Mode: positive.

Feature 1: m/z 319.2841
[83.086, 4]
[85.101, 100] [C6H13+]
[87.081, 2]
[89.060, 96]
[97.101, 2] [C7H13+]
[99.117, 4] [C7H15+]
[103.075, 5]
[107.070, 5] [C4H11O3+]
[117.091, 5]
[133.086, 15]
[151.097, 22] [C6H15O4+]
What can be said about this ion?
Tentative: Triethylene Glycol Monododecyl Ether (C18H38O4, [M+H]+), CCCCCCCCCCCCOCCOCCOCCO, or a close isomer. Chain isomers are possible. Retention 654 s.

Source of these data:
Study organism: Pseudonitzschia
MS platform: Q-Exactive
Preparation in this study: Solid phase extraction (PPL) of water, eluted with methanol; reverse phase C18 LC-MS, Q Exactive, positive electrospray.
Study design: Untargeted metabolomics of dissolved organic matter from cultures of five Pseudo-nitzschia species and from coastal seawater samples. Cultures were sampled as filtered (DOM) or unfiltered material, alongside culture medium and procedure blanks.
Sample metadata: setting: coastal seawater site; extract: unfiltered; material: coastal seawater dissolved organic matter
Dataset: Pseudonitzschia Metabolomes
Repository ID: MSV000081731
